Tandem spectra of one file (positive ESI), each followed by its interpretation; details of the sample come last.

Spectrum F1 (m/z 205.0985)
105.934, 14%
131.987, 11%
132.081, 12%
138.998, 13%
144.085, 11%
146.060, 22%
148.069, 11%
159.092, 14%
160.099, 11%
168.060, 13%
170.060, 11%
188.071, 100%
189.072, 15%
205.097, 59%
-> Ion C11H13N2O2+, likely [M+H]+ of C11H12N2O2; structure open. Likely class: Carboxylic acids and derivatives. It comes off at 50 s.
Peak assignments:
132.081 C9H10N+ loss of C2H3NO2
146.060 C9H8NO+ loss of C2H5NO
159.092 C10H11N2+ loss of CH2O2
160.099 C10H12N2+•
170.060 C11H8NO+ loss of H2O + NH3
188.071 C11H10NO2+ loss of NH3
205.097 C11H13N2O2+ (precursor)
Structure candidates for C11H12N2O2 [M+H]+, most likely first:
Tryptophan, NC(Cc1c[nH]c2ccccc12)C(=O)O, p=24%
2-(1H-indol-3-ylmethylamino)acetic acid, O=C(O)CNCc1c[nH]c2ccccc12, p=8%
not listed, p=68%

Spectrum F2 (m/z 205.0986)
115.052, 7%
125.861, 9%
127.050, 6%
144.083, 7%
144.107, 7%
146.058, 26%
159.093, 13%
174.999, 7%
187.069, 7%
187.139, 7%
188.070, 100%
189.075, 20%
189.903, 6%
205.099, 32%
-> Ion C11H13N2O2+, likely [M+H]+ of C11H12N2O2; structure open. It comes off at 52 s.
Peak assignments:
127.050 C5H7N2O2+ loss of C6H6
188.070 C11H10NO2+ loss of NH3
205.099 C11H13N2O2+ (precursor)
Structure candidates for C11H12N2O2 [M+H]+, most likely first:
Tryptophan, NC(Cc1c[nH]c2ccccc12)C(=O)O, p=21%
2-(1H-indol-3-ylmethylamino)acetic acid, O=C(O)CNCc1c[nH]c2ccccc12, p=14%
not listed, p=65%

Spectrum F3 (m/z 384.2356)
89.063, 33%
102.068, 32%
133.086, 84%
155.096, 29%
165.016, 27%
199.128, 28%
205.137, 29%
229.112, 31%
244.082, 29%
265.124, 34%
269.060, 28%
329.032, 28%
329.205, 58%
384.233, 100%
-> Unassigned. It comes off at 197 s.

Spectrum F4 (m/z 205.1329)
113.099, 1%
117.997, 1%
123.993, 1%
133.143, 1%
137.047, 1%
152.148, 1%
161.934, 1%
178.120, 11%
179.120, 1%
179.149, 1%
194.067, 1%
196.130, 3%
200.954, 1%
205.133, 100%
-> Ion C10H18N2NaO+, likely [M+Na]+ of C10H18N2O; structure open. This ion alone may not settle the call. It comes off at 200 s.
Peak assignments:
178.120 C9H17NNaO+ loss of HCN
205.133 C10H18N2NaO+ (precursor)

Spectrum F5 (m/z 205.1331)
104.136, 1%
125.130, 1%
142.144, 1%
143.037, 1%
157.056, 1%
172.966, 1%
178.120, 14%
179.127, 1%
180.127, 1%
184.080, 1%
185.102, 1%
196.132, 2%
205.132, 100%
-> Ion C10H18N2NaO+, likely [M+Na]+ of C10H18N2O; structure open. This ion alone may not settle the call. It comes off at 201 s.
Peak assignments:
178.120 C9H17NNaO+ loss of HCN
205.132 C10H18N2NaO+ (precursor)

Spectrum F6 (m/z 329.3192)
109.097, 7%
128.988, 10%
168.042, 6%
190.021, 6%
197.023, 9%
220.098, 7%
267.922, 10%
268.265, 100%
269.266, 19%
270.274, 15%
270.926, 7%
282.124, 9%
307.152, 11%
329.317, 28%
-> Ion formula C19H41N2O2+; adduct and structure open. It comes off at 319 s.
Peak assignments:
268.265 C17H34NO+ loss of C2H7NO
329.317 C19H41N2O2+ (precursor)
Structure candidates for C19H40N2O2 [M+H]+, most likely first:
N,N-dimethyl-3-(tetradecanoylamino)propan-1-amine oxide, CCCCCCCCCCCCCC(=O)NCCC[N+](C)(C)[O-], p=14%
6-(2-hydroxyethylamino)-N-undecylhexanamide, CCCCCCCCCCCNC(=O)CCCCCNCCO, p=4%
not listed, p=82%

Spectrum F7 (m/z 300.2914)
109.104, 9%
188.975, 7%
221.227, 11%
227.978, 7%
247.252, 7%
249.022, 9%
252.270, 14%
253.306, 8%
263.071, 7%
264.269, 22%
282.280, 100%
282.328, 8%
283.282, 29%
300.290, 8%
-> Ion formula C18H38NO2+; adduct and structure open. It comes off at 328 s.
Peak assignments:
221.227 C16H29+ loss of C2H9NO2
252.270 C17H34N+ loss of CH4O2
264.269 C18H34N+ loss of 2 H2O
282.280 C18H36NO+ loss of H2O
300.290 C18H38NO2+ (precursor)

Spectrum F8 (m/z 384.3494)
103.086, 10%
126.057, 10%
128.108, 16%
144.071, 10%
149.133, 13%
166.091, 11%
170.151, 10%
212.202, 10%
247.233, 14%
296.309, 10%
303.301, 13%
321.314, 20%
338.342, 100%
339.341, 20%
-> Ion formula C23H46NO3+; adduct and structure open. It comes off at 443 s.
Peak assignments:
128.108 C7H14NO+
149.133 C11H17+
321.314 C22H41O+ loss of CH5NO2
338.342 C22H44NO+ loss of CH2O2

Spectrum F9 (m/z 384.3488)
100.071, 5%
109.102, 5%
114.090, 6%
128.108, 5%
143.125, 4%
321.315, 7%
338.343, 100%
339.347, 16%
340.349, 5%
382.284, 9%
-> Ion C23H46NO3+, likely [M+H]+ of C23H45NO3; structure open. It comes off at 469 s.
Peak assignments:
109.102 C8H13+
114.090 C6H12NO+
128.108 C7H14NO+
321.315 C22H41O+ loss of CH5NO2
338.343 C22H44NO+ loss of CH2O2

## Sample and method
Organism: Homo sapiens
MS platform: maXis
Method: C18 reverse phase, ESI positive, maXis
Clinical group: healthy
Material: hand skin swab
Extract: ethanol-water (1:1)
Study: Trace detection of skin molecules on objects Volunteers 1-11 MS/MS Data
